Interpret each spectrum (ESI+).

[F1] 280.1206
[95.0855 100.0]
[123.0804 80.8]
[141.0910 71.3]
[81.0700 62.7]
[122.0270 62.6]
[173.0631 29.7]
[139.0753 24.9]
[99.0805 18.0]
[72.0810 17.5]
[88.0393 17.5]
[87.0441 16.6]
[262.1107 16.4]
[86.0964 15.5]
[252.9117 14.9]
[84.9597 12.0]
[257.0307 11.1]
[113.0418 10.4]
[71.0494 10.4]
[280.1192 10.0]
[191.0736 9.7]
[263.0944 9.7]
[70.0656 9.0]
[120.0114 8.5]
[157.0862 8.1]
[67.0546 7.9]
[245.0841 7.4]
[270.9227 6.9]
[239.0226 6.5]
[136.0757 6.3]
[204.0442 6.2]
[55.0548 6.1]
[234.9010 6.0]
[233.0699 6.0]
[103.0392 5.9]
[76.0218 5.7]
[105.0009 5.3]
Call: Ion C11H22NO5S+, likely [M+H]+ of C11H21NO5S; structure open. Eluted at 107 s.
Possible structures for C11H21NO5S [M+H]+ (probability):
  CCCC(O)CC(CC(=O)O)SCC(N)C(=O)O (in silico) (0.08)
  CCCCC(O)C(CC(=O)O)SCC(N)C(=O)O (in silico) (0.03)
  something else (0.89)
Assigned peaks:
  280.1192 C11H22NO5S+ precursor
  263.0944 C11H19O5S+
  262.1107 C11H20NO4S+
  245.0841 C11H17O4S+
  191.0736 C8H15O3S+
  173.0631 C8H13O2S+
  157.0862 C8H13O3+
  141.0910 C8H13O2+
  139.0753 C8H11O2+
  136.0757 C8H10NO+
  123.0804 C8H11O+
  122.0270 C3H8NO2S+
  120.0114 C3H6NO2S+
  113.0418 C6H9S+
  105.0009 C3H5O2S+
  103.0392 C4H7O3+
  99.0805 C6H11O+
  95.0855 C7H11+
  88.0393 C3H6NO2+
  87.0441 C4H7O2+
  86.0964 C5H12N+
  81.0700 C6H9+
  76.0218 C2H6NS+
  72.0810 C4H10N+
  71.0494 C4H7O+
  70.0656 C4H8N+
  67.0546 C5H7+
  55.0548 C4H7+

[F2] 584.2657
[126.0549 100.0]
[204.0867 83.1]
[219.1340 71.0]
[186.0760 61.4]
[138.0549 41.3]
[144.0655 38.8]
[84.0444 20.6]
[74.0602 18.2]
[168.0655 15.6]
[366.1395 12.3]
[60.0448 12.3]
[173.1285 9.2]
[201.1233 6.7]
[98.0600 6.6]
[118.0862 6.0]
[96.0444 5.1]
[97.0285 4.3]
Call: Ion C23H42N3O14+, likely [M+H]+ of C23H41N3O14; structure open. Eluted at 25 s.
Assigned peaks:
  366.1395 C14H24NO10+
  219.1340 C9H19N2O4+
  204.0867 C8H14NO5+
  201.1233 C9H17N2O3+
  186.0760 C8H12NO4+
  173.1285 C8H17N2O2+
  168.0655 C8H10NO3+
  144.0655 C6H10NO3+
  138.0549 C7H8NO2+
  126.0549 C6H8NO2+
  118.0862 C5H12NO2+
  98.0600 C5H8NO+
  97.0285 C5H5O2+
  96.0444 C5H6NO+
  84.0444 C4H6NO+
  74.0602 C3H8NO+
  60.0448 C2H6NO+

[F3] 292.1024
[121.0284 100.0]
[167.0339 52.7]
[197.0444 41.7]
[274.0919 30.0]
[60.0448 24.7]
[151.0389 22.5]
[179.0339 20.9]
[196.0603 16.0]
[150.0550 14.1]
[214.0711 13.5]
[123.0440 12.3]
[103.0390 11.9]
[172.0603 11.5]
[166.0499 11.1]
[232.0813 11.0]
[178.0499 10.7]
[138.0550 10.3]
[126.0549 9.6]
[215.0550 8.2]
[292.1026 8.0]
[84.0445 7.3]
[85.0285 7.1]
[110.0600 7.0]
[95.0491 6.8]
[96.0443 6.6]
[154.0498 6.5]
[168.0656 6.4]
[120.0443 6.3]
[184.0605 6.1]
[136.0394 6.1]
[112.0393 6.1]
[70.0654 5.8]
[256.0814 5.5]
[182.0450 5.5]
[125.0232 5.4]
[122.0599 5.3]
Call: Composition C11H18NO8+; not identified further. Eluted at 140 s.
Assigned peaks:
  292.1026 C11H18NO8+ precursor
  274.0919 C11H16NO7+
  256.0814 C11H14NO6+
  232.0813 C9H14NO6+
  215.0550 C9H11O6+
  214.0711 C9H12NO5+
  197.0444 C9H9O5+
  196.0603 C9H10NO4+
  184.0605 C8H10NO4+
  182.0450 C8H8NO4+
  179.0339 C9H7O4+
  178.0499 C9H8NO3+
  172.0603 C7H10NO4+
  168.0656 C8H10NO3+
  167.0339 C8H7O4+
  166.0499 C8H8NO3+
  154.0498 C7H8NO3+
  151.0389 C8H7O3+
  150.0550 C8H8NO2+
  138.0550 C7H8NO2+
  136.0394 C7H6NO2+
  126.0549 C6H8NO2+
  125.0232 C6H5O3+
  123.0440 C7H7O2+
  122.0599 C7H8NO+
  121.0284 C7H5O2+
  120.0443 C7H6NO+
  112.0393 C5H6NO2+
  110.0600 C6H8NO+
  103.0390 C4H7O3+
  96.0443 C5H6NO+
  95.0491 C6H7O+
  85.0285 C4H5O2+
  84.0445 C4H6NO+
  70.0654 C4H8N+
  60.0448 C2H6NO+

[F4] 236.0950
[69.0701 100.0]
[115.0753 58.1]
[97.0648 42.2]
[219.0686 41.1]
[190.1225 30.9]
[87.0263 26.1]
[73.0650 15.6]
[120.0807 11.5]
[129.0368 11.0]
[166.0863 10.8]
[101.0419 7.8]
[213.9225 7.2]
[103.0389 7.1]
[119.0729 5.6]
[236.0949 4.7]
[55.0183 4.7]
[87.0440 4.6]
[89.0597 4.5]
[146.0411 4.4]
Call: Ion C9H18NO4S+, likely [M+H]+ of C9H17NO4S; structure open. Class: Carboxylic acids and derivatives. Eluted at 52 s.
Possible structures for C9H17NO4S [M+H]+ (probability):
  6-(2-amino-2-carboxyethyl)sulfanylhexanoic acid, NC(CSCCCCCC(=O)O)C(=O)O (0.41)
  CCCC(CC(=O)O)SCC(N)C(=O)O (in silico) (0.03)
  something else (0.56)
Assigned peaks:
  236.0949 C9H18NO4S+ precursor
  219.0686 C9H15O4S+
  166.0863 C9H12NO2+
  129.0368 C6H9OS+
  120.0807 C8H10N+
  115.0753 C6H11O2+
  103.0389 C4H7O3+
  101.0419 C5H9S+
  97.0648 C6H9O+
  89.0597 C4H9O2+
  87.0440 C4H7O2+
  87.0263 C4H7S+
  73.0650 C4H9O+
  69.0701 C5H9+
  55.0183 C3H3O+

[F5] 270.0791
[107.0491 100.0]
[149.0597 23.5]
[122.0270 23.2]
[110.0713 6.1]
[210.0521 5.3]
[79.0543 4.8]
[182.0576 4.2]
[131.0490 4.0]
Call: Ion C12H16NO4S+, likely [M+H]+ of C12H15NO4S; structure open. Class: Carboxylic acids and derivatives. Eluted at 62 s.
Possible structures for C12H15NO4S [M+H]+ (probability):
  NC(CSC(CC(=O)O)c1ccccc1)C(=O)O (in silico) (0.21)
  something else (0.79)
Assigned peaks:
  149.0597 C9H9O2+
  131.0490 C9H7O+
  122.0270 C3H8NO2S+
  107.0491 C7H7O+
  79.0543 C6H7+

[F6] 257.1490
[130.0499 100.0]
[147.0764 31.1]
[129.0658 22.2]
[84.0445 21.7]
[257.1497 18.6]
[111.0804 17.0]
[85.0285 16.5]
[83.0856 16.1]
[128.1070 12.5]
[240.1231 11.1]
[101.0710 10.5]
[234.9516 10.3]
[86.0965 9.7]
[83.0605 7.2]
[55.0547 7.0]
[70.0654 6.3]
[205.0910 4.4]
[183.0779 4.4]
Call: Ion C12H21N2O4+, likely [M+H]+ of C12H20N2O4; structure open. Eluted at 153 s.
Possible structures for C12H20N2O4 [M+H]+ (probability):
  N(2)-[(2E)-3-methylhex-2-enoyl]-glutamine, CCCC(C)=CC(=O)NC(CCC(N)=O)C(=O)O (0.17)
  5-amino-2-(hept-2-enoylamino)-5-oxopentanoic acid, CCCCC=CC(=O)NC(CCC(N)=O)C(=O)O (in silico) (0.06)
  something else (0.77)
Assigned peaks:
  257.1497 C12H21N2O4+ precursor
  240.1231 C12H18NO4+
  147.0764 C5H11N2O3+
  130.0499 C5H8NO3+
  129.0658 C5H9N2O2+
  128.1070 C7H14NO+
  111.0804 C7H11O+
  101.0710 C4H9N2O+
  86.0965 C5H12N+
  85.0285 C4H5O2+
  84.0445 C4H6NO+
  83.0856 C6H11+
  83.0605 C4H7N2+
  70.0654 C4H8N+
  55.0547 C4H7+

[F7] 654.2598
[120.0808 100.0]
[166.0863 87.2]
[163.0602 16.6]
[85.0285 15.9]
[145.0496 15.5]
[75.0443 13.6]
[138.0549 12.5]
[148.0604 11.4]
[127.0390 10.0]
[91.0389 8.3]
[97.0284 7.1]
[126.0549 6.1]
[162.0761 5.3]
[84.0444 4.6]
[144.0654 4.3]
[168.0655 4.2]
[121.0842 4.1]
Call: Ion formula probably C27H44NO17+. This ion alone may not settle the call. Eluted at 29 s.
Assigned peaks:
  168.0655 C8H10NO3+
  166.0863 C9H12NO2+
  163.0602 C6H11O5+
  162.0761 C6H12NO4+
  148.0604 C5H10NO4+
  145.0496 C6H9O4+
  144.0654 C6H10NO3+
  138.0549 C7H8NO2+
  127.0390 C6H7O3+
  126.0549 C6H8NO2+
  120.0808 C8H10N+
  97.0284 C5H5O2+
  91.0389 C3H7O3+
  85.0285 C4H5O2+
  84.0444 C4H6NO+
  75.0443 C3H7O2+

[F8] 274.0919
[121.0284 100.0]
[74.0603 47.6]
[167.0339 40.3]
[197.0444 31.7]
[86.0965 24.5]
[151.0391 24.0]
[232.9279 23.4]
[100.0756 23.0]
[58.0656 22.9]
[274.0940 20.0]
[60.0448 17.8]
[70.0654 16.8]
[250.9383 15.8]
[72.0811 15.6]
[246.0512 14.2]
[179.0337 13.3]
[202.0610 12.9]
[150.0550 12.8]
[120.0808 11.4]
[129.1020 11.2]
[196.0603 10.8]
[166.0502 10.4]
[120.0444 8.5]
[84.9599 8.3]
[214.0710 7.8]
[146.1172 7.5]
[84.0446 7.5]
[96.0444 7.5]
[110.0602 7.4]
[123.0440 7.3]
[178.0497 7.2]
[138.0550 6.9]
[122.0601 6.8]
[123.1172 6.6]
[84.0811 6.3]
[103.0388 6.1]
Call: Composition C11H16NO7+; not identified further. Eluted at 134 s.
Possible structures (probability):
  5-N-Acetyl-2-deoxy-2,3-didehydro-neuraminic acid, CC(=O)NC1C(O)C=C(C(=O)O)OC1C(O)C(O)CO as [M+H-H2O]+ (0.30)
  CC1=NC2C(C=C(C(=O)O)OC2C(O)C(O)CO)O1 as [M+H]+ (0.04)
  something else (0.66)
Assigned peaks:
  274.0940 C11H16NO7+ precursor
  214.0710 C9H12NO5+
  197.0444 C9H9O5+
  196.0603 C9H10NO4+
  179.0337 C9H7O4+
  178.0497 C9H8NO3+
  167.0339 C8H7O4+
  166.0502 C8H8NO3+
  151.0391 C8H7O3+
  150.0550 C8H8NO2+
  138.0550 C7H8NO2+
  123.1172 C9H15+
  123.0440 C7H7O2+
  122.0601 C7H8NO+
  121.0284 C7H5O2+
  120.0808 C8H10N+
  120.0444 C7H6NO+
  110.0602 C6H8NO+
  103.0388 C4H7O3+
  100.0756 C5H10NO+
  96.0444 C5H6NO+
  86.0965 C5H12N+
  84.0811 C5H10N+
  84.0446 C4H6NO+
  74.0603 C3H8NO+
  72.0811 C4H10N+
  70.0654 C4H8N+
  60.0448 C2H6NO+
  58.0656 C3H8N+

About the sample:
Species: Homo sapiens
Acquired on: Q Exactive
Study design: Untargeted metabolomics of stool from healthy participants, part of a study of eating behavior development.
Sample metadata: clinical group: healthy; material: stool; method: C18 RP-UHPLC, Q Exactive, positive mode; extract: ethanol-water (9:1)
Title: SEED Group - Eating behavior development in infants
Keywords: Metabolomics
